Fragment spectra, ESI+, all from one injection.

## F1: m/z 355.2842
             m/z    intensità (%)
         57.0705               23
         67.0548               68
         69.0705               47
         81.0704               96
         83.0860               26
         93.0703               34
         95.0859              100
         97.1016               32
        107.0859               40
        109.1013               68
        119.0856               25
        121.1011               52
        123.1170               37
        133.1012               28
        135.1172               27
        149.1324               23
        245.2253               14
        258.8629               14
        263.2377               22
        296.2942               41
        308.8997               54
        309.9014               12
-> C21H38O4, [M+H]+: MG 18:2 or an isomer (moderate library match). It comes off at 5.7 min.
Peak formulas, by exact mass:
  81.0704: C6H9+
  83.0860: C6H11+
  93.0703: C7H9+
  95.0859: C7H11+
  97.1016: C7H13+
  107.0859: C8H11+
  109.1013: C8H13+
  119.0856: C9H11+
  123.1170: C9H15+
  133.1012: C10H13+
  135.1172: C10H15+
  149.1324: C11H17+
  263.2377: C18H31O+ (loss of C3H8O3)

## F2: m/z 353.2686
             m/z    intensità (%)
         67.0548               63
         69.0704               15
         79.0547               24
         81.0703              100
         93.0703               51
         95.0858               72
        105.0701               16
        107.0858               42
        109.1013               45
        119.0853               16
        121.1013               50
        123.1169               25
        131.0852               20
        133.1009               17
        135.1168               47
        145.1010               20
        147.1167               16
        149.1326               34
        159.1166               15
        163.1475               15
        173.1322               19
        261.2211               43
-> MG 18:3, C21H36O4, [M+H]+ (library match). It comes off at 5.8 min.
Peak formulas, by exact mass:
  67.0548: C5H7+
  69.0704: C5H9+
  79.0547: C6H7+
  81.0703: C6H9+
  93.0703: C7H9+
  95.0858: C7H11+
  105.0701: C8H9+
  107.0858: C8H11+
  109.1013: C8H13+
  119.0853: C9H11+
  123.1169: C9H15+
  131.0852: C10H11+
  133.1009: C10H13+
  135.1168: C10H15+
  145.1010: C11H13+
  147.1167: C11H15+
  149.1326: C11H17+
  159.1166: C12H15+ (loss of C9H22O4)
  163.1475: C12H19+ (loss of C9H18O4)
  173.1322: C13H17+ (loss of C8H20O4)
  261.2211: C18H29O+ (loss of C3H8O3)

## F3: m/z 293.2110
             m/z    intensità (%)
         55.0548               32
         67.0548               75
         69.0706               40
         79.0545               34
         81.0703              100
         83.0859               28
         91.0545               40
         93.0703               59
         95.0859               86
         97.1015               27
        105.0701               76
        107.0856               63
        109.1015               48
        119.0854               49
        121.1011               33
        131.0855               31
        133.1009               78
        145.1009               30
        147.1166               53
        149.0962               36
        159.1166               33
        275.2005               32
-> Lipid FA 18:3;O2 (C18H30O4, [M+H-H2O]+), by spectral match. The places of the oxygens and of any double bond are not determined. It comes off at 5.7 min.
Peak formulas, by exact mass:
  55.0548: C4H7+
  67.0548: C5H7+
  69.0706: C5H9+
  79.0545: C6H7+
  81.0703: C6H9+
  83.0859: C6H11+
  91.0545: C7H7+
  93.0703: C7H9+
  95.0859: C7H11+ (loss of C11H18O3)
  97.1015: C7H13+ (loss of C11H16O3)
  105.0701: C8H9+ (loss of C10H20O3)
  107.0856: C8H11+ (loss of C10H18O3)
  109.1015: C8H13+ (loss of C10H16O3)
  119.0854: C9H11+ (loss of C9H18O3)
  131.0855: C10H11+ (loss of C8H18O3)
  133.1009: C10H13+ (loss of C8H16O3)
  145.1009: C11H13+ (loss of C7H16O3)
  147.1166: C11H15+ (loss of C7H14O3)
  149.0962: C10H13O+ (loss of C8H16O2)
  159.1166: C12H15+ (loss of C6H14O3)
  275.2005: C18H27O2+ (loss of H2O)

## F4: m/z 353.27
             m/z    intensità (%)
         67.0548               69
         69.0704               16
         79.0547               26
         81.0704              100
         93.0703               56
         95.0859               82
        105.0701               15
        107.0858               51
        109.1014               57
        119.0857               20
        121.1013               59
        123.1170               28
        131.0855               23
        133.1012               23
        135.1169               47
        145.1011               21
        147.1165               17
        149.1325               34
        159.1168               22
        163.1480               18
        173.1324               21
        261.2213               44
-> C21H36O4, seen as [M+H]+: MG 18:3. The chain is known only by its carbons and double bonds. It comes off at 5.7 min.
Peak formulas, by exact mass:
  67.0548: C5H7+
  69.0704: C5H9+
  79.0547: C6H7+
  81.0704: C6H9+
  93.0703: C7H9+
  95.0859: C7H11+
  105.0701: C8H9+
  107.0858: C8H11+
  109.1014: C8H13+
  119.0857: C9H11+
  123.1170: C9H15+
  131.0855: C10H11+
  133.1012: C10H13+
  135.1169: C10H15+
  145.1011: C11H13+
  147.1165: C11H15+
  149.1325: C11H17+
  159.1168: C12H15+ (loss of C9H22O4)
  163.1480: C12H19+ (loss of C9H18O4)
  173.1324: C13H17+ (loss of C8H20O4)
  261.2213: C18H29O+ (loss of C3H8O3)

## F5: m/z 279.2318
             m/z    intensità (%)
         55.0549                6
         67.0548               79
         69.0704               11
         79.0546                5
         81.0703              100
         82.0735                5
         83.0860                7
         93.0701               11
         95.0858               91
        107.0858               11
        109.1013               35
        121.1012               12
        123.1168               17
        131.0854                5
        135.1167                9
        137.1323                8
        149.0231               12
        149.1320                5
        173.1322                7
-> [M+H]+ of FA 18:3, C18H30O2; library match, given at the level the spectrum supports. It comes off at 5.8 min.
Peak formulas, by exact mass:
  55.0549: C4H7+
  67.0548: C5H7+
  69.0704: C5H9+
  79.0546: C6H7+
  81.0703: C6H9+ (loss of C12H22O2)
  83.0860: C6H11+ (loss of C12H20O2)
  93.0701: C7H9+ (loss of C11H22O2)
  95.0858: C7H11+ (loss of C11H20O2)
  107.0858: C8H11+ (loss of C10H20O2)
  109.1013: C8H13+ (loss of C10H18O2)
  123.1168: C9H15+ (loss of C9H16O2)
  131.0854: C10H11+ (loss of C8H20O2)
  135.1167: C10H15+ (loss of C8H16O2)
  137.1323: C10H17+ (loss of C8H14O2)
  149.1320: C11H17+ (loss of C7H14O2)

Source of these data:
Organism or sample type: Euphorbiaceae
Acquired on: Q-Exactive Plus
Preparation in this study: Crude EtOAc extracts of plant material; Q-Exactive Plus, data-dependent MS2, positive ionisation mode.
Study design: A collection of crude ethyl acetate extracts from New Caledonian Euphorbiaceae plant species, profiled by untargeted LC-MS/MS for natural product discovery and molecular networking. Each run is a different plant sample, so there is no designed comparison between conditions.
Extract: ethyl acetate
Material: plant crude extract
Setting: New Caledonia
Method: Q-Exactive Plus, ddMS2, positive mode
Data set: New Caledonian Euphorbiaceae part1
